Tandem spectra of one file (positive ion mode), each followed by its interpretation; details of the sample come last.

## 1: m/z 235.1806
+++ (>30%): 235.1808 [C14H23N2O+ (precursor)]
++ (5-30%): 86.0967 [C5H12N+]
+ (<5%): 210.9445, 228.9460, 217.0969, 231.9298
Annotation: C14H23N2O+; most likely C14H22N2O as [M+H]+. No structure assigned. Likely class: Benzene and substituted derivatives. (p = 0.92). RT = 57 s

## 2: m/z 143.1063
+++ (>30%): 125.0963 [C8H13O+ (loss of H2O)]
++ (5-30%): 84.9604, 97.0654 [C6H9O+ (loss of C2H6O)], 83.0855 [C6H11+ (loss of C2H4O2)], 97.9666, 127.0744 [C7H11O2+ (loss of CH4)]
Annotation: C8H15O2+; most likely C8H14O2 as [M+H]+. No structure assigned. (p = 0.98). RT = 120 s.
Possible structures for C8H14O2 [M+H]+ (probability): CCCC1CCCC(=O)O1: 19%; hex-2-enyl acetate, CCCC=CCOC(C)=O: 5%; gamma-Octanolactone, CCCCC1CCC(=O)O1: 4%; none of these: 72%

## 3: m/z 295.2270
+++ (>30%): 277.2173 [C18H29O2+ (loss of H2O)], 295.2269 [C18H31O3+ (precursor)], 179.1421 [C12H19O+]
++ (5-30%): 278.2221, 293.2062, 180.1476, 99.0782, 177.1268 [C12H17O+], 235.1703 [C15H23O2+ (loss of C3H8O)], 163.1119 [C11H15O+], 241.1922, 121.1035, 109.1009 [C8H13+], 187.1509, 133.1039, 189.1293, 161.1331 [C12H17+], 221.1233
+ (<5%): 105.0685, 151.1109 [C10H15O+], 255.2350, 149.1357, 93.0685, 179.1087, 175.1443, 107.0855, 279.2309, 260.1286
Annotation: C18H31O3+; most likely C18H30O3 as [M+H]+. No structure assigned. (p = 0.91). RT = 166 s

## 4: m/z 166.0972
+++ (>30%): 166.0972 [C8H12N3O+ (precursor)], 124.0878 [C6H10N3+ (loss of C2H2O)]
++ (5-30%): 148.0871 [C8H10N3+ (loss of H2O)], 108.0060, 125.0728
+ (<5%): 151.0092
Annotation: C8H12N3O+; most likely C8H11N3O as [M+H]+. No structure assigned. (p = 0.92). RT = 221 s.
Possible structures for C8H11N3O [M+H]+ (probability): CC(=O)Nc1ccc(C)c(N)n1 (in silico): 10%; CC(=O)Nc1cc(C)cc(N)n1 (in silico): 4%; none of these: 86%

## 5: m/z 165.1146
+++ (>30%): 165.1133 [C8H13N4+ (precursor)], 124.0867 [C6H10N3+ (loss of C2H3N)]
++ (5-30%): 148.0861 [C8H10N3+ (loss of NH3)], 125.0710, 149.0814 [C7H9N4+ (loss of CH4)]
Annotation: Composition C8H13N4+; not identified further. (p = 0.90). RT = 228 s

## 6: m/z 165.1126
+++ (>30%): 165.1134 [C8H13N4+ (precursor)]
++ (5-30%): 124.0860 [C6H10N3+ (loss of C2H3N)], 125.0700, 148.0849
+ (<5%): 107.0861, 107.0622, 123.0904 [C7H11N2+ (loss of CH2N2)]
Annotation: Composition C8H13N4+; not identified further. (p = 1.00). RT = 237 s

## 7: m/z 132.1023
+++ (>30%): 132.1011 [C6H14NO2+ (precursor)], 86.0955 [C5H12N+ (loss of CH2O2)]
++ (5-30%): 113.9621
+ (<5%): 99.0006
Annotation: C6H14NO2+; most likely C6H13NO2 as [M+H]+. No structure assigned. Likely class: Carboxylic acids and derivatives. (p = 0.94). RT = 304 s.
Possible structures for C6H13NO2 [M+H]+ (probability): Isoleucine, CCC(C)C(N)C(=O)O: 30%; Leucine, CC(C)CC(N)C(=O)O: 5%; none of these: 65%

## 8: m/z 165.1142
+++ (>30%): 165.1125 [C8H13N4+ (precursor)], 124.0857 [C6H10N3+ (loss of C2H3N)]
++ (5-30%): 125.0772, 107.0606 [C6H7N2+ (loss of C2H6N2)], 148.0858 [C8H10N3+ (loss of NH3)]
Annotation: Composition C8H13N4+; not identified further. (p = 0.91). RT = 421 s

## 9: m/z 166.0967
+++ (>30%): 166.0963 [C8H12N3O+ (precursor)]
++ (5-30%): 124.0875 [C6H10N3+ (loss of C2H2O)], 125.0879
+ (<5%): 85.0394 [C3H5N2O+ (loss of C5H7N)], 138.0640, 125.0672
Annotation: C8H12N3O+; most likely C8H11N3O as [M+H]+. No structure assigned. Likely class: Organonitrogen compounds. (p = 0.98). RT = 457 s.
Possible structures for C8H11N3O [M+H]+ (probability): N-(4,6-dimethylpyrimidin-2-yl)acetamide, CC(=O)Nc1nc(C)cc(C)n1: 5%; N-(2,5-dimethylpyrimidin-4-yl)acetamide, CC(=O)Nc1nc(C)ncc1C (in silico): 5%; none of these: 90%

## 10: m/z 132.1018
+++ (>30%): 132.1006 [C6H14NO2+ (precursor)], 86.0967 [C5H12N+ (loss of CH2O2)]
++ (5-30%): 90.9014, 113.9682, 87.0956
Annotation: C6H14NO2+; most likely C6H13NO2 as [M+H]+. No structure assigned. Likely class: Carboxylic acids and derivatives. (p = 0.93). RT = 563 s.
Possible structures for C6H13NO2 [M+H]+ (probability): Leucine, CC(C)CC(N)C(=O)O: 30%; Isoleucine, CCC(C)C(N)C(=O)O: 3%; none of these: 67%

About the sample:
MS platform: maXis
Run type: blank
Data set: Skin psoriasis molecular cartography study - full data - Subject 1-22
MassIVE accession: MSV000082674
